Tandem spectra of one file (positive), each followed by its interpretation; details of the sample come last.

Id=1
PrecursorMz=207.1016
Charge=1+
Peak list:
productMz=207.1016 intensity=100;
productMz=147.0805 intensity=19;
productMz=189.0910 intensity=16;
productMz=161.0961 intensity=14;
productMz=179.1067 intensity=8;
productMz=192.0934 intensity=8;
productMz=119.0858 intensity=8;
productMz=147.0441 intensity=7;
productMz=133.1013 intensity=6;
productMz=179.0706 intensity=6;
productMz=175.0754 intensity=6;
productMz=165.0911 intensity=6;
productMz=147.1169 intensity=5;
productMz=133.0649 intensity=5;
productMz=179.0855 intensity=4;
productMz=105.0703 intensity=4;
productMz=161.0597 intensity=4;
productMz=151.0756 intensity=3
The ion is C12H15O3+. Retention time: 477 s.
Peaks: 105.0703 C8H9+; 119.0858 C9H11+ (C3H4O3 lost); 133.0649 C9H9O+ (C3H6O2 lost); 133.1013 C10H13+ (C2H2O3 lost); 147.0441 C9H7O2+ (C3H8O lost); 147.0805 C10H11O+ (C2H4O2 lost); 151.0756 C9H11O2+ (C3H4O lost); 161.0597 C10H9O2+ (C2H6O lost); 161.0961 C11H13O+ (CH2O2 lost); 165.0911 C10H13O2+ (C2H2O lost); 175.0754 C11H11O2+ (CH4O lost); 179.0706 C10H11O3+ (C2H4 lost); 179.1067 C11H15O2+ (CO lost); 189.0910 C12H13O2+ (H2O lost); 207.1016 C12H15O3+ precursor

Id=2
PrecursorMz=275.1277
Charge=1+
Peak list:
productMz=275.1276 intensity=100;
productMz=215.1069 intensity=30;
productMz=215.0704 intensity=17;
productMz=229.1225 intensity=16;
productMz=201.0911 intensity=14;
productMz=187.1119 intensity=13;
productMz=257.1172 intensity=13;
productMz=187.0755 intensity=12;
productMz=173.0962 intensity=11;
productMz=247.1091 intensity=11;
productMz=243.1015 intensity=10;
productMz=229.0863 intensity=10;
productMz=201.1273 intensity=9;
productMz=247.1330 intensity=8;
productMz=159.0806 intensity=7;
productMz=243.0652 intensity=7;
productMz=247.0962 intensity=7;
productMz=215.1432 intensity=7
The ion is C16H19O4+. Retention time: 482 s.
Peaks: 159.0806 C11H11O+; 173.0962 C12H13O+; 187.0755 C12H11O2+ (C4H8O2 lost); 187.1119 C13H15O+ (C3H4O3 lost); 201.0911 C13H13O2+ (C3H6O2 lost); 201.1273 C14H17O+ (C2H2O3 lost); 215.0704 C13H11O3+ (C3H8O lost); 215.1069 C14H15O2+ (C2H4O2 lost); 229.0863 C14H13O3+ (C2H6O lost); 229.1225 C15H17O2+ (CH2O2 lost); 243.1015 C15H15O3+ (CH4O lost); 247.1330 C15H19O3+ (CO lost); 257.1172 C16H17O3+ (H2O lost); 275.1276 C16H19O4+ precursor

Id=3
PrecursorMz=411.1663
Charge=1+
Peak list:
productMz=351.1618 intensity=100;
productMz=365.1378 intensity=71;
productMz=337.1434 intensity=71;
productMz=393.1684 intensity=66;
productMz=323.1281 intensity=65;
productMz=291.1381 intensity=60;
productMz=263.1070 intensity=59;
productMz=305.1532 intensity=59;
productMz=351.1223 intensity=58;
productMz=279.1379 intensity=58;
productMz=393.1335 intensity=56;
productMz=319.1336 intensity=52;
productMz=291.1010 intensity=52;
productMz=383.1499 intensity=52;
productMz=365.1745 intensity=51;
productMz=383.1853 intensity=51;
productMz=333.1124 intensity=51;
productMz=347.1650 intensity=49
No annotation. Retention time: 490 s.

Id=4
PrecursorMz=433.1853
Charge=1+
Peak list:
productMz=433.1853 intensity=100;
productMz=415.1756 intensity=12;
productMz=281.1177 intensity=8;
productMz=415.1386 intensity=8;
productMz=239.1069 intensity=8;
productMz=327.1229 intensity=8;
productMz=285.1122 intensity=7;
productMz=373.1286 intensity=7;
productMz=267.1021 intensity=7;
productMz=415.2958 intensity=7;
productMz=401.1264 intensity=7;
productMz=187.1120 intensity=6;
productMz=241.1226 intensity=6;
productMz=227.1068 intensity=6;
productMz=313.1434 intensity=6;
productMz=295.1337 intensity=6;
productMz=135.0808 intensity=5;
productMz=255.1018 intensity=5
The ion is C23H29O8+. Retention time: 493 s.
Peaks: 135.0808 C9H11O+; 187.1120 C13H15O+; 227.1068 C15H15O2+; 239.1069 C16H15O2+; 241.1226 C16H17O2+; 255.1018 C16H15O3+; 267.1021 C17H15O3+; 281.1177 C18H17O3+; 285.1122 C17H17O4+; 295.1337 C19H19O3+; 313.1434 C19H21O4+; 327.1229 C19H19O5+; 373.1286 C20H21O7+ (C3H8O lost); 415.1756 C23H27O7+ (H2O lost); 433.1853 C23H29O8+ precursor

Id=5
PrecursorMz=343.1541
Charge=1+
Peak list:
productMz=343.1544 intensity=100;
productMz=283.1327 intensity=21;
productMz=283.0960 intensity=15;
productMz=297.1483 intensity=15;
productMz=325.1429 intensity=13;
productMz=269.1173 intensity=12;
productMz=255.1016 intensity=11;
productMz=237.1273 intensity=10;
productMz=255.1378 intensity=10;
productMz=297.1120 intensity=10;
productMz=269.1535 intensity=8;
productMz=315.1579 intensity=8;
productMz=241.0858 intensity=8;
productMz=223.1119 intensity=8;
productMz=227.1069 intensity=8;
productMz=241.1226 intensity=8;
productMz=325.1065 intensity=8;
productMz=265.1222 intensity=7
The ion is C20H23O5+. Retention time: 500 s.
Peaks: 223.1119 C16H15O+; 227.1069 C15H15O2+; 237.1273 C17H17O+; 241.0858 C15H13O3+; 241.1226 C16H17O2+; 255.1016 C16H15O3+ (C4H8O2 lost); 255.1378 C17H19O2+ (C3H4O3 lost); 265.1222 C18H17O2+ (C2H6O3 lost); 269.1173 C17H17O3+ (C3H6O2 lost); 269.1535 C18H21O2+ (C2H2O3 lost); 283.1327 C18H19O3+ (C2H4O2 lost); 297.1120 C18H17O4+ (C2H6O lost); 297.1483 C19H21O3+ (CH2O2 lost); 343.1544 C20H23O5+ precursor

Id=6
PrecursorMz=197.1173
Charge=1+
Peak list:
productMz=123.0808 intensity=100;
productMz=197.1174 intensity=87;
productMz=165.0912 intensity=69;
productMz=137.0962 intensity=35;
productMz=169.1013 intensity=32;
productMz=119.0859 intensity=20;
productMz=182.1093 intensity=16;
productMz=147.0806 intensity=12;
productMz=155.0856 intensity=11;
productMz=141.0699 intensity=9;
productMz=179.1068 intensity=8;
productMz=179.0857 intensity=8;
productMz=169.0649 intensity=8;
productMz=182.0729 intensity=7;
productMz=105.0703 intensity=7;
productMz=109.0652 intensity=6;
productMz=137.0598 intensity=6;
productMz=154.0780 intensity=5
The ion is C11H17O3+. Retention time: 500 s.
Peaks: 105.0703 C8H9+ (C3H8O3 lost); 109.0652 C7H9O+ (C4H8O2 lost); 119.0859 C9H11+ (C2H6O3 lost); 123.0808 C8H11O+ (C3H6O2 lost); 137.0598 C8H9O2+ (C3H8O lost); 137.0962 C9H13O+ (C2H4O2 lost); 147.0806 C10H11O+ (CH6O2 lost); 165.0912 C10H13O2+ (CH4O lost); 179.1068 C11H15O2+ (H2O lost); 197.1174 C11H17O3+ precursor

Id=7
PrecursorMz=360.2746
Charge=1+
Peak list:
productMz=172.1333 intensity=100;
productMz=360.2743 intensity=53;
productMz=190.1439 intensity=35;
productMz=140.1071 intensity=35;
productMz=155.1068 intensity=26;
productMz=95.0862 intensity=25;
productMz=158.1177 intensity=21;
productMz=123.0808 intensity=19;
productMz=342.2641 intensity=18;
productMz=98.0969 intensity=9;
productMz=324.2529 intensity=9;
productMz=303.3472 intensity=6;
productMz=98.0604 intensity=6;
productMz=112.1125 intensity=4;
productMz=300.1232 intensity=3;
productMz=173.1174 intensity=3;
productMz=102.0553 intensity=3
Likely formula C19H37NO5 ([M+H]+, ion C19H38NO5+). Retention time: 501 s.
Peaks: 95.0862 C7H11+; 98.0604 C5H8NO+; 98.0969 C6H12N+; 123.0808 C8H11O+; 140.1071 C8H14NO+; 155.1068 C9H15O2+; 158.1177 C8H16NO2+; 172.1333 C9H18NO2+; 190.1439 C9H20NO3+; 342.2641 C19H36NO4+ (H2O lost); 360.2743 C19H38NO5+ precursor

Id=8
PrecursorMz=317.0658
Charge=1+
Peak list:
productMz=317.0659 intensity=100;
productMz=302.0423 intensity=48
The ion is C16H13O7+. Class: Flavonoids. Retention time: 503 s.
Peaks: 302.0423 C15H10O7+•; 317.0659 C16H13O7+ precursor

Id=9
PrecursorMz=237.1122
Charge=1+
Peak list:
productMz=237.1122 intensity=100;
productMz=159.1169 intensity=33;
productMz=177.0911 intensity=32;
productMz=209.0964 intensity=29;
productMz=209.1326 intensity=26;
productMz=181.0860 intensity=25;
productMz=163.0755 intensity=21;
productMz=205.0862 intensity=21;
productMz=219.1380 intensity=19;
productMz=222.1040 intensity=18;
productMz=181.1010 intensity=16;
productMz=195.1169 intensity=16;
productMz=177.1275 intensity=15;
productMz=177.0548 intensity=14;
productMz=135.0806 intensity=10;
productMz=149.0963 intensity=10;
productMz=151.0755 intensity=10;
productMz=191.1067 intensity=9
The ion is C13H17O4+. Retention time: 504 s.
Peaks: 135.0806 C9H11O+; 149.0963 C10H13O+ (C3H4O3 lost); 151.0755 C9H11O2+ (C4H6O2 lost); 159.1169 C12H15+ (CH2O4 lost); 163.0755 C10H11O2+ (C3H6O2 lost); 177.0548 C10H9O3+ (C3H8O lost); 177.0911 C11H13O2+ (C2H4O2 lost); 181.0860 C10H13O3+ (C3H4O lost); 191.1067 C12H15O2+ (CH2O2 lost); 205.0862 C12H13O3+ (CH4O lost); 237.1122 C13H17O4+ precursor

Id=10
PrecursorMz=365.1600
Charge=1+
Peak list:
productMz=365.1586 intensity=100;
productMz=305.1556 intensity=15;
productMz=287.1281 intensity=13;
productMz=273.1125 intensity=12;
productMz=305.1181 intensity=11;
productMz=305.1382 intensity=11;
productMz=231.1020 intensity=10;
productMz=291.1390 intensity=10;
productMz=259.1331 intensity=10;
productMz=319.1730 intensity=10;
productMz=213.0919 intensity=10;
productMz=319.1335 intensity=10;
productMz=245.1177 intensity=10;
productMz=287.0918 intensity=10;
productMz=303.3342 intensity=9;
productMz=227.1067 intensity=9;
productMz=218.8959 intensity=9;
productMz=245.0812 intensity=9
No annotation. Retention time: 506 s.

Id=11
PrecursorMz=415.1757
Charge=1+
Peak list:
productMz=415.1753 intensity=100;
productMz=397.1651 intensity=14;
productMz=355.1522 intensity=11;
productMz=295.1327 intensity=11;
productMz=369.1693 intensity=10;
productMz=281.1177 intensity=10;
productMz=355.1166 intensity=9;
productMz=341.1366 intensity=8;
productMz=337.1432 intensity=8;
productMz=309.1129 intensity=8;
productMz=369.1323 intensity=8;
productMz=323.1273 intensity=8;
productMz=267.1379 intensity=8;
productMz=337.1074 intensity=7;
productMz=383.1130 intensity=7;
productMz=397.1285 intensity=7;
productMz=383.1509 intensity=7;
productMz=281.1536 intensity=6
The ion is C23H27O7+. Retention time: 509 s.
Peaks: 267.1379 C18H19O2+; 281.1177 C18H17O3+; 281.1536 C19H21O2+; 295.1327 C19H19O3+; 309.1129 C19H17O4+; 337.1074 C20H17O5+ (C3H10O2 lost); 337.1432 C21H21O4+ (C2H6O3 lost); 369.1693 C22H25O5+ (CH2O2 lost); 383.1509 C22H23O6+ (CH4O lost); 397.1651 C23H25O6+ (H2O lost); 415.1753 C23H27O7+ precursor

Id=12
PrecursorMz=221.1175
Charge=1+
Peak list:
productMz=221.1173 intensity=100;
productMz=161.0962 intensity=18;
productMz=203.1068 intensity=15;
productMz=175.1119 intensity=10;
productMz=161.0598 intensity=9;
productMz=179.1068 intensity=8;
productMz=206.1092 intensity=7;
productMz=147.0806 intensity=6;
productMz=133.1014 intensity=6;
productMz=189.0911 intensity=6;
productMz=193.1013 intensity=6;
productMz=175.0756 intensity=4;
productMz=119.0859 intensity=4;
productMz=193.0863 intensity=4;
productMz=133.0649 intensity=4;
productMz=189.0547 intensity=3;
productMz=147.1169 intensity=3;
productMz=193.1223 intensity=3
The ion is C13H17O3+. Retention time: 513 s.
Peaks: 119.0859 C9H11+; 133.0649 C9H9O+ (C4H8O2 lost); 133.1014 C10H13+ (C3H4O3 lost); 147.0806 C10H11O+ (C3H6O2 lost); 147.1169 C11H15+ (C2H2O3 lost); 161.0598 C10H9O2+ (C3H8O lost); 161.0962 C11H13O+ (C2H4O2 lost); 175.0756 C11H11O2+ (C2H6O lost); 175.1119 C12H15O+ (CH2O2 lost); 179.1068 C11H15O2+ (C2H2O lost); 189.0911 C12H13O2+ (CH4O lost); 193.0863 C11H13O3+ (C2H4 lost); 193.1223 C12H17O2+ (CO lost); 203.1068 C13H15O2+ (H2O lost); 221.1173 C13H17O3+ precursor

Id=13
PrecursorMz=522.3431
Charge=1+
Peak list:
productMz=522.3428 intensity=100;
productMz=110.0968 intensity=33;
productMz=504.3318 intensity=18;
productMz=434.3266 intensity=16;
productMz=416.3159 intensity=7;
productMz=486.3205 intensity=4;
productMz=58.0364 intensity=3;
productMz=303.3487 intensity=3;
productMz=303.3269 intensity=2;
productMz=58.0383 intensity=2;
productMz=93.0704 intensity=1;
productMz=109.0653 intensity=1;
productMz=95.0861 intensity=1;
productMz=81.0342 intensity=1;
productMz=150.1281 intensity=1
The ion is C29H48NO7+. Retention time: 514 s.
Peaks: 93.0704 C7H9+; 110.0968 C7H12N+; 416.3159 C26H42NO3+; 434.3266 C26H44NO4+ (C3H4O3 lost); 504.3318 C29H46NO6+ (H2O lost); 522.3428 C29H48NO7+ precursor

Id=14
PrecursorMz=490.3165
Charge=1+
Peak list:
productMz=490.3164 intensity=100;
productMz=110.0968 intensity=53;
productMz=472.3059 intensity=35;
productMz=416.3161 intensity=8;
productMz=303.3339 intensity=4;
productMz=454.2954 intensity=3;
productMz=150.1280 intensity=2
The ion is C28H44NO6+. Retention time: 520 s.
Peaks: 110.0968 C7H12N+; 150.1280 C10H16N+; 416.3161 C26H42NO3+ (C2H2O3 lost); 454.2954 C28H40NO4+ (2 H2O lost); 472.3059 C28H42NO5+ (H2O lost); 490.3164 C28H44NO6+ precursor

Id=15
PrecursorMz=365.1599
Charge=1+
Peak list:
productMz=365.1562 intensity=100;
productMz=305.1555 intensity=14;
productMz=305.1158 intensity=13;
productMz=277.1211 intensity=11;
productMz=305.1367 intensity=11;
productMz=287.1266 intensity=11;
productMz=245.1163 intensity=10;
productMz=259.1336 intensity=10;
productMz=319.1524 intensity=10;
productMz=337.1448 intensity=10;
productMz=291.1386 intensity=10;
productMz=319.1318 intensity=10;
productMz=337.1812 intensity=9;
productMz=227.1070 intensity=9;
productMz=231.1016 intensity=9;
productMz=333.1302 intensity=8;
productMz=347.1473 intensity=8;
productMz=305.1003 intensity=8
Not annotated. Retention time: 526 s.

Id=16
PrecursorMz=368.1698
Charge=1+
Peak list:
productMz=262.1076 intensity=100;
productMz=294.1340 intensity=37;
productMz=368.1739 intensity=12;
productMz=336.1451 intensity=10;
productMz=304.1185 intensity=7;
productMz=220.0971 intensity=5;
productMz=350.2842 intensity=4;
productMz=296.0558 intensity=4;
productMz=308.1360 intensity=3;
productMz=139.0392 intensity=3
The ion is C18H26NO7+. Retention time: 527 s.
Peaks: 220.0971 C12H14NO3+; 262.1076 C14H16NO4+; 294.1340 C15H20NO5+ (C3H6O2 lost); 304.1185 C16H18NO5+ (C2H8O2 lost); 336.1451 C17H22NO6+ (CH4O lost); 368.1739 C18H26NO7+ precursor

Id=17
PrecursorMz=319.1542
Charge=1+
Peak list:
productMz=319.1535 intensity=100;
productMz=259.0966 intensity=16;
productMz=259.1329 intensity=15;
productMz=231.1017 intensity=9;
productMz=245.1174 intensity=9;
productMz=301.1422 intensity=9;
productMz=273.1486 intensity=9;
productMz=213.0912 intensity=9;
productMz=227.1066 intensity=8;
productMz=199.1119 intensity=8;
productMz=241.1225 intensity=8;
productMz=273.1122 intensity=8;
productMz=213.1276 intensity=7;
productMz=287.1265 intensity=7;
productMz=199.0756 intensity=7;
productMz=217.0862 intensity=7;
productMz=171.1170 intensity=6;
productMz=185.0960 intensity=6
The ion is C18H23O5+. Retention time: 535 s.
Peaks: 171.1170 C13H15+; 185.0960 C13H13O+; 199.0756 C13H11O2+; 199.1119 C14H15O+; 213.0912 C14H13O2+; 213.1276 C15H17O+; 217.0862 C13H13O3+; 227.1066 C15H15O2+ (C3H8O3 lost); 231.1017 C14H15O3+ (C4H8O2 lost); 241.1225 C16H17O2+ (C2H6O3 lost); 245.1174 C15H17O3+ (C3H6O2 lost); 259.0966 C15H15O4+ (C3H8O lost); 259.1329 C16H19O3+ (C2H4O2 lost); 273.1122 C16H17O4+ (C2H6O lost); 273.1486 C17H21O3+ (CH2O2 lost); 319.1535 C18H23O5+ precursor

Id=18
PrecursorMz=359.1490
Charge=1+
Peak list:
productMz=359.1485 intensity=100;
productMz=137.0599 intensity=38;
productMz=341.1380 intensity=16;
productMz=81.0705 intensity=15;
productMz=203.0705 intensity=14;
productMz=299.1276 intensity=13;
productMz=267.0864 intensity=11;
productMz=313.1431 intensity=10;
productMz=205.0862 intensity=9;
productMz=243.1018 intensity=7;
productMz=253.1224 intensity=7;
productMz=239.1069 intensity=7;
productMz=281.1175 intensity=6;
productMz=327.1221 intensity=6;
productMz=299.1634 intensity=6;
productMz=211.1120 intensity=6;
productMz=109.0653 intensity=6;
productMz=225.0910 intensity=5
The ion is C20H23O6+. Retention time: 541 s.
Peaks: 81.0705 C6H9+; 109.0653 C7H9O+; 137.0599 C8H9O2+; 203.0705 C12H11O3+; 205.0862 C12H13O3+; 211.1120 C15H15O+; 225.0910 C15H13O2+; 239.1069 C16H15O2+; 243.1018 C15H15O3+; 253.1224 C17H17O2+; 267.0864 C13H15O6+ (C7H8 lost); 281.1175 C18H17O3+ (C2H6O3 lost); 299.1276 C18H19O4+ (C2H4O2 lost); 359.1485 C20H23O6+ precursor

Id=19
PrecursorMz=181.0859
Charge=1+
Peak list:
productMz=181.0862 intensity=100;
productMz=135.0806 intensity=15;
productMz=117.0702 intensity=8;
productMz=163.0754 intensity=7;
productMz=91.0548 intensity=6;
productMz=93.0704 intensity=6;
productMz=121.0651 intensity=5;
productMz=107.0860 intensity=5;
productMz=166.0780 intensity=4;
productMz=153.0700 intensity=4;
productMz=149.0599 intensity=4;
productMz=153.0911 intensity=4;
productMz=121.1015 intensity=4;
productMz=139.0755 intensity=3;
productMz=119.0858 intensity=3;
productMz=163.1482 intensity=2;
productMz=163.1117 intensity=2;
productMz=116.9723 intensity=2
The ion is C10H13O3+. Retention time: 542 s.
Peaks: 91.0548 C7H7+ (C3H6O3 lost); 93.0704 C7H9+ (C3H4O3 lost); 107.0860 C8H11+ (C2H2O3 lost); 117.0702 C9H9+ (CH2O2 + H2O lost); 119.0858 C9H11+ (CH2O3 lost); 121.0651 C8H9O+ (C2H4O2 lost); 135.0806 C9H11O+ (CH2O2 lost); 139.0755 C8H11O2+ (C2H2O lost); 149.0599 C9H9O2+ (CH4O lost); 153.0911 C9H13O2+ (CO lost); 163.0754 C10H11O2+ (H2O lost); 181.0862 C10H13O3+ precursor

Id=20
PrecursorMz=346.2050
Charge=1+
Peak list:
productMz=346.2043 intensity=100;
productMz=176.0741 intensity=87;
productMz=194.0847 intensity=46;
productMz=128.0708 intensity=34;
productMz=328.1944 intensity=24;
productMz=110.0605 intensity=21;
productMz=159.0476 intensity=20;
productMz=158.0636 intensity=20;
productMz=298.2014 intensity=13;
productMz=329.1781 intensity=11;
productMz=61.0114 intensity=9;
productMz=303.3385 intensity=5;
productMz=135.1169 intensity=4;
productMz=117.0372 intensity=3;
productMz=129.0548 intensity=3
Best ion formula, uncertain: C17H32NO4S+. Retention time: 548 s.
Peaks: 61.0114 C2H5S+; 110.0605 C6H8NO+; 128.0708 C6H10NO2+; 135.1169 C10H15+; 158.0636 C7H12NOS+; 159.0476 C7H11O2S+; 176.0741 C7H14NO2S+; 194.0847 C7H16NO3S+; 298.2014 C16H28NO4+ (CH4S lost); 328.1944 C17H30NO3S+ (H2O lost); 329.1781 C17H29O4S+ (NH3 lost); 346.2043 C17H32NO4S+ precursor

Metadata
Listed for the study as a whole: Synechococcus, environmental samples
Acquired on: Orbitrap QExactive HF
Preparation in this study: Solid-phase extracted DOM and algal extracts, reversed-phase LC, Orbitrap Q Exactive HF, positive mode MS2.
Sample: material: marine DOM
Title: DOM Interlab-LCMS 2021 - lab15
